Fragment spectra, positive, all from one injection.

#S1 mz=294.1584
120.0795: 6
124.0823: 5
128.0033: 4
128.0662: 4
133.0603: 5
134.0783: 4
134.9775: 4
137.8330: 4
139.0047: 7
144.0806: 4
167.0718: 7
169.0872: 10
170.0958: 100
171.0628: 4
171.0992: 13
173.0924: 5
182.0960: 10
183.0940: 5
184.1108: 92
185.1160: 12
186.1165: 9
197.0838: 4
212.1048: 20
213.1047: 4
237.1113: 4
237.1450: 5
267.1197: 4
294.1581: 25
Formula C18H19N3O, ion [M+H]+. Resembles ondansetron (Cc1nccn1CC1CCc2c(c3ccccc3n2C)C1=O) but not peak for peak; possibly an isomer. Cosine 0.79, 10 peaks. Elutes at 2.8 min.
Peak assignments: 294.1581 = C18H20N3O+ (precursor); 212.1048 = C14H14NO+; 184.1108 = C13H14N+; 182.0960 = C13H12N+; 170.0958 = C12H12N+

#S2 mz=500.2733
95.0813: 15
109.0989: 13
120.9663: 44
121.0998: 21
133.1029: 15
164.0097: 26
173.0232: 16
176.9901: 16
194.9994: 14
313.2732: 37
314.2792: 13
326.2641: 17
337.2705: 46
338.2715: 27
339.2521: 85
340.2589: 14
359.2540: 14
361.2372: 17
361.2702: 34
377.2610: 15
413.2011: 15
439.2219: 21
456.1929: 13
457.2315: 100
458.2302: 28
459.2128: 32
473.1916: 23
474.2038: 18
Ion formula C23H44NNaO7P+; adduct and structure open. Likely class: Glycerophospholipids. Elutes at 5.6 min.
Peak assignments: 457.2315 = C21H39NaO7P+; 439.2219 = C21H37NaO6P+; 413.2011 = C19H35NaO6P+; 377.2610 = C21H38NaO4+; 361.2702 = C21H38NaO3+; 361.2372 = C22H33O4+; 359.2540 = C21H36NaO3+; 339.2521 = C20H35O4+; 326.2641 = C17H37NNaO3+; 313.2732 = C19H37O3+; 176.9901 = C3H7NaO5P+; 121.0998 = C9H13+

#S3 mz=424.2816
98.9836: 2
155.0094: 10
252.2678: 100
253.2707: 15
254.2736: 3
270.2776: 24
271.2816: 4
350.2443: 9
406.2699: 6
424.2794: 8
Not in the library, but it fragments like LPE O-16:1 offset by -14.0157 = -CH2. (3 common, 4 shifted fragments) Formula C20H42NO6P, [M+H]+. Reads as one CH2 fewer (demethylated form or lower homolog). Treat the relationship as a lead only. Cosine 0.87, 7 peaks. Elutes at 5.7 min.
Peak assignments: 424.2794 = C20H43NO6P+ (precursor); 406.2699 = C20H41NO5P+; 350.2443 = C17H37NO4P+; 270.2776 = C17H36NO+; 252.2678 = C17H34N+; 155.0094 = C3H8O5P+; 98.9836 = H4O4P+

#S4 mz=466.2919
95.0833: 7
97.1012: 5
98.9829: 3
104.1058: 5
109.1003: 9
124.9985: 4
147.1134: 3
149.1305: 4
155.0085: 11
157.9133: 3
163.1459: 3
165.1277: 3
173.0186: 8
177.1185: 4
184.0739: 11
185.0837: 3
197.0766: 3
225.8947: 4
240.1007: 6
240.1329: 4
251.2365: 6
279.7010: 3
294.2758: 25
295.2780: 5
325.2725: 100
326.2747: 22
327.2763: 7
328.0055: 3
Ion formula C22H45NO7P+; adduct and structure open. Elutes at 5.7 min.
Peak assignments: 325.2725 = C20H37O3+; 294.2758 = C19H36NO+; 251.2365 = C17H31O+; 240.1329 = C9H23NO4P+; 173.0186 = C3H10O6P+; 155.0085 = C3H8O5P+; 149.1305 = C11H17+; 109.1003 = C8H13+; 104.1058 = C5H14NO+; 97.1012 = C7H13+

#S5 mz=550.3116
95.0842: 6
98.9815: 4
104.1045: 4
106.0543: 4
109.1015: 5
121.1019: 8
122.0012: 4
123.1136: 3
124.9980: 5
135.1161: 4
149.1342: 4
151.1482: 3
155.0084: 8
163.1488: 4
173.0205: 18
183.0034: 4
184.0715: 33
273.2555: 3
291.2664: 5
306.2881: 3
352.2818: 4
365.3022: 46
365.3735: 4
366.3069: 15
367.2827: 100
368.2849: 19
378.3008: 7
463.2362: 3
Ion C26H49NO9P+, likely [M+H]+ of C26H48NO9P; structure open. Elutes at 6.3 min.
Peak assignments: 378.3008 = C23H40NO3+; 367.2827 = C22H39O4+; 365.3735 = C25H49O+; 365.3022 = C23H41O3+; 352.2818 = C21H38NO3+; 291.2664 = C20H35O+; 183.0034 = C4H8O6P+; 173.0205 = C3H10O6P+; 155.0084 = C3H8O5P+; 135.1161 = C10H15+; 124.9980 = C2H6O4P+; 109.1015 = C8H13+; 95.0842 = C7H11+

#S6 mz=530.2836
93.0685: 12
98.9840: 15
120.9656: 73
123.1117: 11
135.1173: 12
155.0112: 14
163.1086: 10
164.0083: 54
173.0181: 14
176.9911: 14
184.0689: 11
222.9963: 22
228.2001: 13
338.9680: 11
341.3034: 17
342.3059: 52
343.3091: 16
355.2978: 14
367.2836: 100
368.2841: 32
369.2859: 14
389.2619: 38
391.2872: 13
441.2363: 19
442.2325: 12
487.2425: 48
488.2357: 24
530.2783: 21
Ion formula C24H46NNaO8P+; adduct and structure open. Likely class: Glycerophospholipids. Elutes at 6.5 min.
Peak assignments: 530.2783 = C24H46NNaO8P+ (precursor); 488.2357 = C21H40NNaO8P+; 487.2425 = C22H41NaO8P+; 389.2619 = C22H38NaO4+; 367.2836 = C22H39O4+; 341.3034 = C21H41O3+; 222.9963 = C4H9NaO7P+; 176.9911 = C3H7NaO5P+; 164.0083 = C2H8NNaO4P+; 163.1086 = C9H16NaO+; 135.1173 = C10H15+; 93.0685 = C7H9+

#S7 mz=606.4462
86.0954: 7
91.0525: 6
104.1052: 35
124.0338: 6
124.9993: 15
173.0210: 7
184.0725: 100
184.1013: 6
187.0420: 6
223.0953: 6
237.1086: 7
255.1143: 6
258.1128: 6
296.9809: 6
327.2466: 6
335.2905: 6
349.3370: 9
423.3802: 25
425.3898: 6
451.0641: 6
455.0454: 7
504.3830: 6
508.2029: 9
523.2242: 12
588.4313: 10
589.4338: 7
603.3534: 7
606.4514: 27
Lipid: LPC 24:1 (C32H64NO7P, [M+H]+). Elutes at 8.9 min.
Peak assignments: 606.4514 = C32H65NO7P+ (precursor); 588.4313 = C32H63NO6P+; 423.3802 = C27H51O3+; 335.2905 = C22H39O2+; 223.0953 = C12H15O4+; 124.9993 = C2H6O4P+; 104.1052 = C5H14NO+; 91.0525 = C7H7+; 86.0954 = C5H12N+

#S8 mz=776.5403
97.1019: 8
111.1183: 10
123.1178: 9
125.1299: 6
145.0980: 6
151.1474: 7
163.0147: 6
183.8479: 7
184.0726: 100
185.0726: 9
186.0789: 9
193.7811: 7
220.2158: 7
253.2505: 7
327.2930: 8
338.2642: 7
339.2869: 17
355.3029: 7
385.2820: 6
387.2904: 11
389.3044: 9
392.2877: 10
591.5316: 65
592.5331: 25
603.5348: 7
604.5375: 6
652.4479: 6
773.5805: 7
PS 35:1, C41H78NO10P, [M+H]+; phosphatidylserine by its class-specific fragments. Sum composition; the individual chains are not resolved. Elutes at 8.9 min.
Peak assignments: 652.4479 = C33H67NO9P+; 604.5375 = C35H75NO4P+; 603.5348 = C39H71O4+; 591.5316 = C38H71O4+; 392.2877 = C20H43NO4P+; 389.3044 = C25H41O3+; 385.2820 = C22H42O3P+; 339.2869 = C21H39O3+; 253.2505 = C17H33O+; 163.0147 = C5H8O4P+; 151.1474 = C11H19+; 97.1019 = C7H13+

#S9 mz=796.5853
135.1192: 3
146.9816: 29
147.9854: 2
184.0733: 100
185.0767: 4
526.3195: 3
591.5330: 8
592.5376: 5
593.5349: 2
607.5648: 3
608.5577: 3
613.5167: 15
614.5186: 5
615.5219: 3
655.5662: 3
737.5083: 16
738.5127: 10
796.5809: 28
Tentative composition C45H83NO8P+. Elutes at 11.4 min.
Peak assignments: 796.5809 = C45H83NO8P+ (precursor); 737.5083 = C42H74O8P+; 613.5167 = C40H69O4+; 591.5330 = C38H71O4+

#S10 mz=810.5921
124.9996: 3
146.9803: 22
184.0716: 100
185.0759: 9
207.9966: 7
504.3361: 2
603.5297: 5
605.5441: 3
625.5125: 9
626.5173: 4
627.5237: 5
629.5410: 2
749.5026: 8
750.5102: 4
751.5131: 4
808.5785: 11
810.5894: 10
Ion C46H85NO8P+, likely [M+H]+ of C46H84NO8P; structure open. Likely class: Glycerophospholipids. Elutes at 16.3 min.
Peak assignments: 810.5894 = C46H85NO8P+ (precursor); 603.5297 = C39H71O4+

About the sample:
Species: Homo sapiens
Acquired on: maXis
Preparation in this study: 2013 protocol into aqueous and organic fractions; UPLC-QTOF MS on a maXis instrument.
Method: organic extract, maXis
Material: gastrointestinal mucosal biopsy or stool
Project: Human dataset
